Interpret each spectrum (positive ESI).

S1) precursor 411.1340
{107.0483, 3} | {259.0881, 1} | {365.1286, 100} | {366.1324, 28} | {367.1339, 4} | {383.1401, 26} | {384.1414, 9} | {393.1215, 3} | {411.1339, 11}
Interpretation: Level 4: C15H16F2N8O4 | [M+H]+. Retention 4.8 min.
Assigned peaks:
  365.1286 C14H15F2N8O2+ (CH2O2 lost)
  383.1401 C14H17F2N8O3+ (CO lost)
  411.1339 C15H17F2N8O4+ precursor

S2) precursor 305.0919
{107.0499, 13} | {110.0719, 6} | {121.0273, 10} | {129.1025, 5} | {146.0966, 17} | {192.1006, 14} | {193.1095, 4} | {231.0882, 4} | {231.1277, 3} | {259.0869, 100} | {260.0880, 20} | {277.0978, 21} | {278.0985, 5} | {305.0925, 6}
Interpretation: Likely formula C18H12N2O3 ([M+H]+, ion C18H13N2O3+). Retention 4.2 min.
Assigned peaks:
  107.0499 C7H7O+
  121.0273 C7H5O2+
  259.0869 C17H11N2O+ (CH2O2 lost)
  277.0978 C17H13N2O2+ (CO lost)
  305.0925 C18H13N2O3+ precursor
Ranked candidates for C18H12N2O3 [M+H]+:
  O=C(O)c1cc2c([nH]c3ccccc32)c(-c2ccc(O)cc2)n1 0.47
  O=C(O)c1cc2c([nH]c3ccccc32)c(-c2cccc(O)c2)n1 0.13
  6-phenoxy-9H-pyrido[3,4-b]indole-3-carboxylic acid, O=C(O)c1cc2c(cn1)[nH]c1ccc(Oc3ccccc3)cc12 0.05
  not listed 0.35

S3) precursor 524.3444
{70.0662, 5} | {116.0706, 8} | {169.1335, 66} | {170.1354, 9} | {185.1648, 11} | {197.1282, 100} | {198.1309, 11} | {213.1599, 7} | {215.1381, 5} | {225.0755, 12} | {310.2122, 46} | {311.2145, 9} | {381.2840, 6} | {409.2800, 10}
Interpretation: Likely formula C26H45N5O6 ([M+H]+, ion C26H46N5O6+). Class: Polypeptides. Retention 4.0 min.
Assigned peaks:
  116.0706 C5H10NO2+
  169.1335 C9H17N2O+
  185.1648 C10H21N2O+
  197.1282 C10H17N2O2+
  213.1599 C11H21N2O2+
  215.1381 C10H19N2O3+
  225.0755 C11H13O5+
  310.2122 C16H28N3O3+
  381.2840 C20H37N4O3+
  409.2800 C21H37N4O4+
Ranked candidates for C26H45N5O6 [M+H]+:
  CC(C)CC(NC(=O)C(N)C(C)C)C(=O)N1CCCC1C(=O)NC(C(=O)N1CCCC1C(=O)O)C(C)C 0.45
  CCC(C)C(NC(=O)C(N)C(C)C)C(=O)N1CCCC1C(=O)NC(C(=O)N1CCCC1C(=O)O)C(C)C (in silico) 0.05
  not listed 0.50

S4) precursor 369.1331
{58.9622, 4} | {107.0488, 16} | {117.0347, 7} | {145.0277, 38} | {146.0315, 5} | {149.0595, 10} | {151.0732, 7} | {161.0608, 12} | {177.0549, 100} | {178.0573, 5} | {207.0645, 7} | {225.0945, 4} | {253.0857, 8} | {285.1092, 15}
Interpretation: [M+H]+ of C21H20O6: curcumin, COc1cc(C=CC(=O)CC(=O)C=Cc2ccc(O)c(OC)c2)ccc1O, or an isomer much like it. Retention 5.3 min.
Assigned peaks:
  107.0488 C7H7O+
  145.0277 C9H5O2+
  149.0595 C9H9O2+
  177.0549 C10H9O3+
  207.0645 C11H11O4+
  253.0857 C16H13O3+
Ranked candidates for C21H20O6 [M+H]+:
  curcumin, COc1cc(C=CC(=O)CC(=O)C=Cc2ccc(O)c(OC)c2)ccc1O 0.42
  not listed 0.58

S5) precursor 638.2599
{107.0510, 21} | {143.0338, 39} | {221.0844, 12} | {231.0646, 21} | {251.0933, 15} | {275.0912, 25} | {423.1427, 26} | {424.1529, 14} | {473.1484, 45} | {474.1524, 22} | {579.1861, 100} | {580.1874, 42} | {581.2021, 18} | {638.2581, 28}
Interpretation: No confident match or formula. Retention 4.2 min.

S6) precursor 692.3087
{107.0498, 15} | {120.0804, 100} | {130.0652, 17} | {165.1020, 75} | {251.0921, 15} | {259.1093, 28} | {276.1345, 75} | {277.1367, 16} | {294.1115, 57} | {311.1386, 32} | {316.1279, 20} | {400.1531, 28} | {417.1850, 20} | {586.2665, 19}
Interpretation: Likely formula C39H41N5O7 ([M+H]+, ion C39H42N5O7+). Class: Carboxylic acids and derivatives. Retention 4.9 min.
Assigned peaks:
  107.0498 C7H7O+
  120.0804 C8H10N+
  130.0652 C9H8N+
  165.1020 C9H13N2O+
  259.1093 C17H13N3+•
  276.1345 C14H18N3O3+
  294.1115 C18H16NO3+
  311.1386 C18H19N2O3+
  316.1279 C16H18N3O4+
  400.1531 C25H22NO4+
  417.1850 C30H25O2+

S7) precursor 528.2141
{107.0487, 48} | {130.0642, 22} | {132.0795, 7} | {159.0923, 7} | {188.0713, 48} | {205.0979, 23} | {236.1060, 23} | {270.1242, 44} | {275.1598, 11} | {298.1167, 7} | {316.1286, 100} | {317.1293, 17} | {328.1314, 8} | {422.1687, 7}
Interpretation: Likely formula C30H29N3O6 ([M+H]+, ion C30H30N3O6+). Retention 5.0 min.
Assigned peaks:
  107.0487 C7H7O+
  130.0642 C9H8N+
  159.0923 C10H11N2+
  188.0713 C11H10NO2+
  205.0979 C11H13N2O2+
  236.1060 C16H14NO+
  270.1242 C15H16N3O2+
  316.1286 C16H18N3O4+
  328.1314 C22H18NO2+
  422.1687 C23H24N3O5+

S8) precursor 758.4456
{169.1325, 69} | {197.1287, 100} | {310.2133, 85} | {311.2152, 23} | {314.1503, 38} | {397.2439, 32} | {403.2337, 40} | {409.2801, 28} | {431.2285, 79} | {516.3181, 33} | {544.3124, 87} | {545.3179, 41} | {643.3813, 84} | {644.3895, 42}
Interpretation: Likely formula C38H59N7O9 ([M+H]+, ion C38H60N7O9+). Class: Polypeptides. Retention 4.4 min.
Assigned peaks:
  169.1325 C9H17N2O+
  197.1287 C10H17N2O2+
  314.1503 C17H20N3O3+
  544.3124 C28H42N5O6+
Ranked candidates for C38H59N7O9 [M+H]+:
  CC(C)CC(NC(=O)C(NC(=O)C1CCCN1C(=O)C(CO)NC(=O)C(N)Cc1ccccc1)C(C)C)C(=O)NC(C(=O)N1CCCC1C(=O)O)C(C)C (in silico) 0.13
  CCC(C)C(NC(=O)C(NC(=O)C1CCCN1C(=O)C(CO)NC(=O)C(N)Cc1ccccc1)C(C)C)C(=O)NC(C(=O)N1CCCC1C(=O)O)C(C)C (in silico) 0.04
  not listed 0.83

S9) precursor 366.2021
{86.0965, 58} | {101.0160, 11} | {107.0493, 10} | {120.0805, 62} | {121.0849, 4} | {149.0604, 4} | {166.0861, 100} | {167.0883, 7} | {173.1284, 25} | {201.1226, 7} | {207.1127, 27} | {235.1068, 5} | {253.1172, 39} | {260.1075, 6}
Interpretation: Level 3: related to the [M+H]+ ion of Ser-phe, NC(CO)C(=O)NC(Cc1ccccc1)C(=O)O, with +C6H11NO (+113.0841 Da). Formula C18H27N3O5, [M+H]+. The formula is firmer than the structure. Retention 3.8 min.
Assigned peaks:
  86.0965 C5H12N+
  120.0805 C8H10N+
  149.0604 C9H9O2+
  166.0861 C9H12NO2+
  173.1284 C8H17N2O2+
  201.1226 C9H17N2O3+
  207.1127 C11H15N2O2+
  235.1068 C12H15N2O3+
  253.1172 C12H17N2O4+

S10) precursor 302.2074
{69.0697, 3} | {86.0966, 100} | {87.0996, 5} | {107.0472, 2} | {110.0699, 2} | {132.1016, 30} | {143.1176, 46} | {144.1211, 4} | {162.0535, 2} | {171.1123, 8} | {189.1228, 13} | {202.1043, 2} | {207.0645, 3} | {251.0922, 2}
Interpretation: Likely formula C14H27N3O4 ([M+H]+, ion C14H28N3O4+). Retention 3.7 min.
Assigned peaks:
  86.0966 C5H12N+
  132.1016 C6H14NO2+
  143.1176 C7H15N2O+
  171.1123 C8H15N2O2+
  189.1228 C8H17N2O3+
Ranked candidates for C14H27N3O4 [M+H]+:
  Gly-Ile-Ile, CCC(C)C(NC(=O)C(NC(=O)CN)C(C)CC)C(=O)O 0.17
  Gly-Leu-Ile, CCC(C)C(NC(=O)C(CC(C)C)NC(=O)CN)C(=O)O 0.05
  Gly-Ile-Leu, CCC(C)C(NC(=O)CN)C(=O)NC(CC(C)C)C(=O)O 0.04
  not listed 0.74

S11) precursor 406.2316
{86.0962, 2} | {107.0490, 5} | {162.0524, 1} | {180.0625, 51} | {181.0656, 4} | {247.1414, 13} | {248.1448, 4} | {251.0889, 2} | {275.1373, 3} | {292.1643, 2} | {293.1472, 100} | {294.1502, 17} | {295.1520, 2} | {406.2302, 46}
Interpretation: Likely formula C19H33N3O5 ([M+Na]+, ion C19H33N3NaO5+). Retention 4.5 min.
Assigned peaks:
  107.0490 C7H7O+
  180.0625 C7H11NNaO3+
  247.1414 C12H20N2NaO2+
  293.1472 C13H22N2NaO4+
  406.2302 C19H33N3NaO5+ precursor

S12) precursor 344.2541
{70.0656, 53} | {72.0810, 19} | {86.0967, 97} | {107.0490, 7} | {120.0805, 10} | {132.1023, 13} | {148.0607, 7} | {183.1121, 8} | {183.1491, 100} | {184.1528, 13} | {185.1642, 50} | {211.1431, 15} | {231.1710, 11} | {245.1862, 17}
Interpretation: Likely formula C17H33N3O4 ([M+H]+, ion C17H34N3O4+). Retention 3.9 min.
Assigned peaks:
  70.0656 C4H8N+
  72.0810 C4H10N+
  86.0967 C5H12N+
  107.0490 C7H7O+
  120.0805 C8H10N+
  132.1023 C6H14NO2+
  148.0607 C5H10NO4+
  183.1121 C9H15N2O2+
  183.1491 C10H19N2O+
  185.1642 C10H21N2O+
  211.1431 C11H19N2O2+
  231.1710 C11H23N2O3+
  245.1862 C12H25N2O3+ (C5H9NO lost)

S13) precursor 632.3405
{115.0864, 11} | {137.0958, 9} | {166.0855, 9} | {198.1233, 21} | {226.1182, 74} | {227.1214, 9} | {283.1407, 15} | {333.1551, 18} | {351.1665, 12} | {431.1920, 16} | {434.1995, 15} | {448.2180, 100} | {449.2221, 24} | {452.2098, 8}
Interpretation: Likely formula C30H45N7O8 ([M+H]+, ion C30H46N7O8+). Class: Polypeptides. Retention 3.9 min.
Assigned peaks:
  115.0864 C5H11N2O+
  137.0958 C9H13O+
  166.0855 C9H12NO2+
  198.1233 C9H16N3O2+
  226.1182 C10H16N3O3+
  283.1407 C12H19N4O4+
  351.1665 C16H23N4O5+
  431.1920 C21H27N4O6+
  434.1995 C15H28N7O8+
  448.2180 C21H30N5O6+
Ranked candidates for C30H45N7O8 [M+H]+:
  CCC(C)C(NC(=O)C(C)N)C(=O)N1CCCC1C(=O)NC(CCC(N)=O)C(=O)NCC(=O)NC(Cc1ccccc1)C(=O)O (in silico) 0.13
  not listed 0.87

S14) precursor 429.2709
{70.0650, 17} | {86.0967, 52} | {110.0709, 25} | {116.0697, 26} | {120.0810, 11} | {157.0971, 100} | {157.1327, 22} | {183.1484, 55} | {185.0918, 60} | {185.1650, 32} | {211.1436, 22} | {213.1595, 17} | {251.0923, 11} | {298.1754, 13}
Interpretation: Likely formula C20H36N4O6 ([M+H]+, ion C20H37N4O6+). Retention 3.8 min.
Assigned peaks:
  70.0650 C4H8N+
  86.0967 C5H12N+
  110.0709 C5H8N3+
  116.0697 C5H10NO2+
  120.0810 C8H10N+
  157.0971 C7H13N2O2+
  157.1327 C8H17N2O+
  183.1484 C10H19N2O+
  185.0918 C8H13N2O3+
  185.1650 C10H21N2O+
  211.1436 C11H19N2O2+
  213.1595 C11H21N2O2+
  298.1754 C14H24N3O4+

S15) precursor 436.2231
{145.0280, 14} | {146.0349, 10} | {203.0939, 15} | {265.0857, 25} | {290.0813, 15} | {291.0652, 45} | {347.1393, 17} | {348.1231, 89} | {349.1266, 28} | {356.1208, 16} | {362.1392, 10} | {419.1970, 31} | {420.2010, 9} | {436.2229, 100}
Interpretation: Likely formula C25H29N3O4 ([M+H]+, ion C25H30N3O4+). Retention 3.9 min.
Assigned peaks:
  145.0280 C9H5O2+
  146.0349 C7H4N3O+
  203.0939 C12H13NO2+•
  265.0857 C17H13O3+
  290.0813 C18H12NO3+
  291.0652 C18H11O4+
  347.1393 C21H19N2O3+ (C4H11NO lost)
  348.1231 C21H18NO4+ (C4H12N2 lost)
  362.1392 C22H20NO4+ (C3H10N2 lost)
  419.1970 C25H27N2O4+ (NH3 lost)
  436.2229 C25H30N3O4+ precursor
Ranked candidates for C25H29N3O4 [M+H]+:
  Cadabicine, O=C1C=Cc2ccc(O)c(c2)Oc2ccc(cc2)C=CC(=O)NCCCNCCCCN1 0.28
  O=C1C=Cc2ccc(cc2)Oc2cc(ccc2O)C=CC(=O)NCCCNCCCCN1 (in silico) 0.08
  not listed 0.64

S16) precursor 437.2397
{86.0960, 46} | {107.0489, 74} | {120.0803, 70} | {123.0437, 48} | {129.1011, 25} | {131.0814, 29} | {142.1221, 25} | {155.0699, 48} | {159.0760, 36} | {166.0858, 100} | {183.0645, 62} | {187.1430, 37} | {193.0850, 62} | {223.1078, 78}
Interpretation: Likely formula C21H32N4O6 ([M+H]+, ion C21H33N4O6+). Class: Polypeptides. Retention 3.7 min.
Assigned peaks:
  86.0960 C5H12N+
  107.0489 C7H7O+
  120.0803 C8H10N+
  123.0437 C7H7O2+
  131.0814 C5H11N2O2+
  142.1221 C8H16NO+
  155.0699 C8H11O3+
  159.0760 C6H11N2O3+
  166.0858 C9H12NO2+
  183.0645 C9H11O4+
  187.1430 C9H19N2O2+
  193.0850 C11H13O3+
  223.1078 C11H15N2O3+
Ranked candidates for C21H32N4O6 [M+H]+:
  CC(C)CC(N)C(=O)NC(C(=O)NCC(=O)NC(Cc1ccccc1)C(=O)O)C(C)O (in silico) 0.07
  CCC(C)C(N)C(=O)NC(C(=O)NCC(=O)NC(Cc1ccccc1)C(=O)O)C(C)O (in silico) 0.04
  not listed 0.89

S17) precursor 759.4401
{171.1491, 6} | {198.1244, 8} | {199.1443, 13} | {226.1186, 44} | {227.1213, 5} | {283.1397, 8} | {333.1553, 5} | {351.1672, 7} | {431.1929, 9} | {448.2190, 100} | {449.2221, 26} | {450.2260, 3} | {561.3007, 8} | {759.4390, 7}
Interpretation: Likely formula C37H58N8O9 ([M+H]+, ion C37H59N8O9+). Retention 4.3 min.
Assigned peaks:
  171.1491 C9H19N2O+
  198.1244 C9H16N3O2+
  199.1443 C10H19N2O2+
  226.1186 C10H16N3O3+
  431.1929 C21H27N4O6+
  448.2190 C21H30N5O6+
  759.4390 C37H59N8O9+ precursor

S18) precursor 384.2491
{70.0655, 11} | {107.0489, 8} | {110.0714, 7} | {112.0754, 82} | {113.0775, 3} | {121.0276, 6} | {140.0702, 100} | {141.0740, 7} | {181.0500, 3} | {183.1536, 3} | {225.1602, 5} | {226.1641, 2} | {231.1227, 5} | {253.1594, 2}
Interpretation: Likely formula C19H33N3O5 ([M+H]+, ion C19H34N3O5+). Retention 4.5 min.
Assigned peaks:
  70.0655 C4H8N+
  107.0489 C7H7O+
  110.0714 C5H8N3+
  112.0754 C6H10NO+
  121.0276 C7H5O2+
  140.0702 C7H10NO2+
  225.1602 C12H21N2O2+
  231.1227 C11H19O5+

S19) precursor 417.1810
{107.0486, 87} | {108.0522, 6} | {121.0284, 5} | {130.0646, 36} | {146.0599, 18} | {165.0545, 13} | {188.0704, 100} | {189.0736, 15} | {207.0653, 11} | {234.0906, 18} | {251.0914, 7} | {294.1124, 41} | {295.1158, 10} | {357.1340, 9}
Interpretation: Likely formula C25H24N2O4 ([M+H]+, ion C25H25N2O4+). Retention 4.5 min.
Assigned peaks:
  107.0486 C7H7O+
  121.0284 C7H5O2+
  130.0646 C9H8N+
  146.0599 C9H8NO+
  165.0545 C9H9O3+
  188.0704 C11H10NO2+
  207.0653 C11H11O4+
  234.0906 C16H12NO+
  294.1124 C18H16NO3+

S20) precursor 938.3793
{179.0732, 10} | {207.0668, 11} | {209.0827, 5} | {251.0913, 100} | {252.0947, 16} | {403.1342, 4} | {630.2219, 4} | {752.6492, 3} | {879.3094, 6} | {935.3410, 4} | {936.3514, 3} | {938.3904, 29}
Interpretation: Not annotated. Retention 4.9 min.

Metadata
Source given for the study: food metagenome
Acquired on: maXis
Preparation in this study: Ethanol extraction; C18 reversed-phase UPLC with Bruker maXis Impact QTOF mass spectrometry.
Method: C18 RP-UPLC, Bruker maXis Impact QTOF
Material: food
Extract: ethanol
Data set: ONR - Human Diet - QTOF
